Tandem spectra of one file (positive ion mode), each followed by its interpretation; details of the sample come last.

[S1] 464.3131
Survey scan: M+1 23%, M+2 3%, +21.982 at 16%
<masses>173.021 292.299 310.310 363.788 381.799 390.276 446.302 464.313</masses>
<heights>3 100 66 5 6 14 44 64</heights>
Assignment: [M+H]+ of LPE O-18:2, C23H46NO6P. Confidence 0.95. It comes off at 2.4 min. Collision energy 25.
Annotated peaks: 464.313 = precursor; 446.302 = C23H45NO5P+; 390.276 = C20H41NO4P+; 310.310 = C20H40NO+; 292.299 = C20H38N+

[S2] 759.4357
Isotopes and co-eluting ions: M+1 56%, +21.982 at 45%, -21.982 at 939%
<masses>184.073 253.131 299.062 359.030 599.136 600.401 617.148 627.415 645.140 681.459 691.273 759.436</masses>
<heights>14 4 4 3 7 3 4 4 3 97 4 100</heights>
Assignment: Unassigned. It comes off at 2.6 min. Collision energy 25.

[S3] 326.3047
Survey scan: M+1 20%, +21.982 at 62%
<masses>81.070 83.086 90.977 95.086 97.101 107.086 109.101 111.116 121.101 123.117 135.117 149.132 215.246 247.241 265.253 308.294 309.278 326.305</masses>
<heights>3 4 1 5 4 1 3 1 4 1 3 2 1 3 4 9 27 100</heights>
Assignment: Ion formula C20H40NO2+; adduct and structure open. Class: Organonitrogen compounds. Confidence 1.00. It comes off at 2.7 min. Collision energy 25.
Annotated peaks: 326.305 = precursor; 309.278 = C20H37O2+; 265.253 = C18H33O+; 149.132 = C11H17+; 135.117 = C10H15+; 123.117 = C9H15+; 121.101 = C9H13+; 111.116 = C8H15+; 109.101 = C8H13+; 107.086 = C8H11+; 97.101 = C7H13+; 95.086 = C7H11+; 83.086 = C6H11+; 81.070 = C6H9+

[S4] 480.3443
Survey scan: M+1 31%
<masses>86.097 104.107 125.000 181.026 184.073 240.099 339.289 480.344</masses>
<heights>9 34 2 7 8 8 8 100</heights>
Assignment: Ion C24H51NO6P+, likely [M+H]+ of C24H50NO6P; structure open. Class: Glycerophospholipids. Confidence 0.95. It comes off at 2.2 min. Collision energy 25.
Annotated peaks: 480.344 = precursor; 339.289 = C21H39O3+; 240.099 = C8H19NO5P+; 184.073 = C5H15NO4P+; 181.026 = C5H10O5P+; 125.000 = C2H6O4P+; 104.107 = C5H14NO+; 86.097 = C5H12N+

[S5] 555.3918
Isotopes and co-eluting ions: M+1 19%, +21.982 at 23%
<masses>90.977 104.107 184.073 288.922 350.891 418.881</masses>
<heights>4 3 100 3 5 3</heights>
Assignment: Unassigned. It comes off at 2.2 min. Collision energy 25.

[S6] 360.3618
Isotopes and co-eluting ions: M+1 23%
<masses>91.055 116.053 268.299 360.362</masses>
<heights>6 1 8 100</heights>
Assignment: Cetalkonium, CCCCCCCCCCCCCCCC[N+](C)(C)Cc1ccccc1 or a close isomer (C25H46N, [M]+). Class: Benzene and substituted derivatives. Confidence 0.93. It comes off at 2.2 min. Collision energy 25.
Possible structures for C25H46N [M]+ (probability): Cetalkonium, CCCCCCCCCCCCCCCC[N+](C)(C)Cc1ccccc1 0.93; something else 0.07
Annotated peaks: 360.362 = precursor; 268.299 = C18H38N+; 91.055 = C7H7+

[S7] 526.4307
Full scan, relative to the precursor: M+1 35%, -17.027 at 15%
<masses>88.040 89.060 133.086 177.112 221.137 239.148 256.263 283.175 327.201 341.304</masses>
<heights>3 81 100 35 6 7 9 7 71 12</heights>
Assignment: Ion C27H60NO8+, likely [M+NH4]+ of C27H56O8; structure open. Class: Organooxygen compounds. Confidence 0.98. It comes off at 2.2 min. Collision energy 25.
Possible structures for C27H56O8 [M+NH4]+ (probability): CCCCCCCCCCCCCOCCOCCOCCOCCOCCOCCOCCO 0.19; CCCCCCCCCCCC(C)OCCOCCOCCOCCOCCOCCOCCO (in silico) 0.10; something else 0.71
Annotated peaks: 327.201 = C14H31O8+; 283.175 = C12H27O7+; 256.263 = C16H34NO+

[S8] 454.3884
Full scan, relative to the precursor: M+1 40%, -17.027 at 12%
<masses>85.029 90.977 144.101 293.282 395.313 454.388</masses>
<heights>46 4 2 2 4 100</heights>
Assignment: Ion C27H52NO4+, likely [M]+ of C27H52NO4; structure open. Class: Fatty Acyls. Confidence 0.72. It comes off at 2.7 min. Collision energy 25.
Annotated peaks: 454.388 = precursor; 144.101 = C7H14NO2+; 85.029 = C4H5O2+

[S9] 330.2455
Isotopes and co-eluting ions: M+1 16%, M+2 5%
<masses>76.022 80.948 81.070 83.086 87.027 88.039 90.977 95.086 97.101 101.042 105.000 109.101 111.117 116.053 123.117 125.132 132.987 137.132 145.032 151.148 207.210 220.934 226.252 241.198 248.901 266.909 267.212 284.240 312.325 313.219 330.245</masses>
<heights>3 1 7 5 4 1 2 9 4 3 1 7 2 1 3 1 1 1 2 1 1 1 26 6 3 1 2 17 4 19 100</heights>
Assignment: Ion C18H36NO2S+, likely [M+H]+ of C18H35NO2S; structure open. Class: Carboxylic acids and derivatives. Confidence 0.93. It comes off at 2.7 min. Collision energy 25.
Possible structures for C18H35NO2S [M+H]+ (probability): CCCCCCCCCCCCCCC1NC(C(=O)O)CS1 (in silico) 0.20; something else 0.80
Annotated peaks: 330.245 = precursor; 284.240 = C17H34NS+; 241.198 = C15H29S+; 226.252 = C15H32N+; 145.032 = C6H9O2S+; 137.132 = C10H17+; 123.117 = C9H15+; 111.117 = C8H15+; 109.101 = C8H13+; 101.042 = C5H9S+; 97.101 = C7H13+; 95.086 = C7H11+; 88.039 = C3H6NO2+; 87.027 = C4H7S+; 83.086 = C6H11+; 81.070 = C6H9+; 76.022 = C2H6NS+

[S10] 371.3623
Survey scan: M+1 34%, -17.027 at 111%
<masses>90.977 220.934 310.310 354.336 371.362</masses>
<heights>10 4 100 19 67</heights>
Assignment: Ion C22H47N2O2+, likely [M+H]+ of C22H46N2O2; structure open. Confidence 0.98. It comes off at 2.6 min. Collision energy 25.
Possible structures for C22H46N2O2 [M+H]+ (probability): N-[2-(2-hydroxyethylamino)ethyl]octadecanamide, CCCCCCCCCCCCCCCCCC(=O)NCCNCCO 0.43; N-(2-aminoethyl)-N-(2-hydroxyethyl)octadecanamide, CCCCCCCCCCCCCCCCCC(=O)N(CCN)CCO 0.16; something else 0.41
Annotated peaks: 371.362 = precursor; 354.336 = C22H44NO2+; 310.310 = C20H40NO+

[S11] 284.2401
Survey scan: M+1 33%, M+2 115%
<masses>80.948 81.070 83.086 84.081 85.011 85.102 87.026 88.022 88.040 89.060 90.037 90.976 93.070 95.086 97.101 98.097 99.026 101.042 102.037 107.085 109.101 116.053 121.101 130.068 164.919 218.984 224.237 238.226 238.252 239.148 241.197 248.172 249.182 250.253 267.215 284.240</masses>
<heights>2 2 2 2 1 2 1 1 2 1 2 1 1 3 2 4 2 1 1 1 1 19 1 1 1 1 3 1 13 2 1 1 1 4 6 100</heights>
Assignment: Ion formula C17H34NS+; adduct and structure open. Confidence 0.95. It comes off at 2.6 min. Collision energy 25.
Annotated peaks: 284.240 = precursor; 267.215 = C17H31S+; 250.253 = C17H32N+; 238.252 = C16H32N+; 224.237 = C15H30N+; 121.101 = C9H13+; 116.053 = C5H10NS+; 109.101 = C8H13+; 107.085 = C8H11+; 102.037 = C4H8NS+; 101.042 = C5H9S+; 99.026 = C5H7S+; 98.097 = C6H12N+; 97.101 = C7H13+; 95.086 = C7H11+; 93.070 = C7H9+; 90.037 = C3H8NS+; 88.022 = C3H6NS+; 87.026 = C4H7S+; 85.102 = C6H13+; 85.011 = C4H5S+; 84.081 = C5H10N+; 83.086 = C6H11+; 81.070 = C6H9+

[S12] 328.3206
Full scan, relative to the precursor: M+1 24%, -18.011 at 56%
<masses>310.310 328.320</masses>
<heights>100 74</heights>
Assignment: Ion formula C20H42NO2+; adduct and structure open. Confidence 0.99. It comes off at 2.2 min. Collision energy 25.
Annotated peaks: 328.320 = precursor; 310.310 = C20H40NO+

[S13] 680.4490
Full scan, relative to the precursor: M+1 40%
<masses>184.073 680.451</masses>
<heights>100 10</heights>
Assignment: Ion formula C34H67NO10P+; adduct and structure open. Class: Glycerophospholipids. Confidence 0.99. It comes off at 2.7 min. Collision energy 25.
Annotated peaks: 680.451 = precursor; 184.073 = C5H15NO4P+

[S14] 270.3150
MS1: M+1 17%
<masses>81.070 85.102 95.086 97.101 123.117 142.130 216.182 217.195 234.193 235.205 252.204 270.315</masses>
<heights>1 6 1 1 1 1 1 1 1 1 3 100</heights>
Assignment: Ion formula C18H40N+; adduct and structure open. Class: Organonitrogen compounds. Confidence 1.00. It comes off at 2.9 min. Collision energy 25.
Annotated peaks: 270.315 = precursor; 97.101 = C7H13+; 85.102 = C6H13+

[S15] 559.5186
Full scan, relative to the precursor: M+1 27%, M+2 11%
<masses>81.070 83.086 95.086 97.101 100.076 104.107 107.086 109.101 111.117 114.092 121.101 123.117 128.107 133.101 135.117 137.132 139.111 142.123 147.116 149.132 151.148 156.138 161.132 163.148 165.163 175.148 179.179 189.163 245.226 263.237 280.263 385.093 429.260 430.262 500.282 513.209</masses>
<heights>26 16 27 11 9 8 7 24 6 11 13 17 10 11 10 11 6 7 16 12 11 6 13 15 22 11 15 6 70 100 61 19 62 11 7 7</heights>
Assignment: Ion formula C36H67N2O2+; adduct and structure open. Confidence 0.97. It comes off at 2.2 min. Collision energy 25.
Annotated peaks: 263.237 = C18H31O+; 245.226 = C18H29+; 189.163 = C14H21+; 179.179 = C13H23+; 175.148 = C13H19+; 165.163 = C12H21+; 163.148 = C12H19+; 161.132 = C12H17+; 156.138 = C9H18NO+; 151.148 = C11H19+; 149.132 = C11H17+; 147.116 = C11H15+; 142.123 = C8H16NO+; 139.111 = C9H15O+; 137.132 = C10H17+; 135.117 = C10H15+; 133.101 = C10H13+; 128.107 = C7H14NO+; 123.117 = C9H15+; 121.101 = C9H13+; 114.092 = C6H12NO+; 111.117 = C8H15+; 109.101 = C8H13+; 107.086 = C8H11+; 104.107 = C5H14NO+; 100.076 = C5H10NO+; 97.101 = C7H13+; 95.086 = C7H11+; 83.086 = C6H11+; 81.070 = C6H9+

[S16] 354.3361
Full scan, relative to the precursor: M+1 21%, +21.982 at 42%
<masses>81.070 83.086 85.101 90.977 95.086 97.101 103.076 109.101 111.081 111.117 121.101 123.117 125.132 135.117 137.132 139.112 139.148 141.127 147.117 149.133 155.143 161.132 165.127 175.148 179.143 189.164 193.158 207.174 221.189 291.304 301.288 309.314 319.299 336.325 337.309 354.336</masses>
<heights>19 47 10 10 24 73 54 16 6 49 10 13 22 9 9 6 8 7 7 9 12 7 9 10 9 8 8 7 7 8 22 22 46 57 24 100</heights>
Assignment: Ion formula C22H44NO2+; adduct and structure open. Confidence 0.96. It comes off at 2.5 min. Collision energy 25.
Annotated peaks: 354.336 = precursor; 336.325 = C22H42NO+; 319.299 = C22H39O+; 193.158 = C13H21O+; 189.164 = C14H21+; 179.143 = C12H19O+; 175.148 = C13H19+; 165.127 = C11H17O+; 161.132 = C12H17+; 155.143 = C10H19O+; 149.133 = C11H17+; 147.117 = C11H15+; 141.127 = C9H17O+; 139.148 = C10H19+; 139.112 = C9H15O+; 137.132 = C10H17+; 135.117 = C10H15+; 125.132 = C9H17+; 123.117 = C9H15+; 121.101 = C9H13+; 111.117 = C8H15+; 111.081 = C7H11O+; 109.101 = C8H13+; 103.076 = C5H11O2+; 97.101 = C7H13+; 95.086 = C7H11+; 85.101 = C6H13+; 83.086 = C6H11+; 81.070 = C6H9+

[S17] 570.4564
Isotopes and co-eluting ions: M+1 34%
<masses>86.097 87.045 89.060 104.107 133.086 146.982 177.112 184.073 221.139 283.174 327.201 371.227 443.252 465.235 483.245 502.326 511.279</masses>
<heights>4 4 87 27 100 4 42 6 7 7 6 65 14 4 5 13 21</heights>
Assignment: Ion formula C29H64NO9+; adduct and structure open. Confidence 0.96. It comes off at 2.1 min. Collision energy 25.
Annotated peaks: 371.227 = C16H35O9+; 327.201 = C14H31O8+; 221.139 = C10H21O5+; 177.112 = C8H17O4+; 133.086 = C6H13O3+; 89.060 = C4H9O2+

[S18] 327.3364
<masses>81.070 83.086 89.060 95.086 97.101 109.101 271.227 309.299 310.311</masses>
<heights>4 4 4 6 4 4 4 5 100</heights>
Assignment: Ion C20H43N2O+, likely [M+H]+ of C20H42N2O; structure open. Class: Fatty Acyls. Confidence 0.96. It comes off at 2.7 min. Collision energy 25.
Annotated peaks: 310.311 = C20H40NO+; 97.101 = C7H13+; 95.086 = C7H11+; 83.086 = C6H11+; 81.070 = C6H9+

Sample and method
Sample origin: Homo sapiens
Instrument: ABI Sciex 6600 TripleTOF
Strain: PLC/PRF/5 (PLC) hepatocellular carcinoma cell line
Genotype: wild type
Material: Cultured cells
Sample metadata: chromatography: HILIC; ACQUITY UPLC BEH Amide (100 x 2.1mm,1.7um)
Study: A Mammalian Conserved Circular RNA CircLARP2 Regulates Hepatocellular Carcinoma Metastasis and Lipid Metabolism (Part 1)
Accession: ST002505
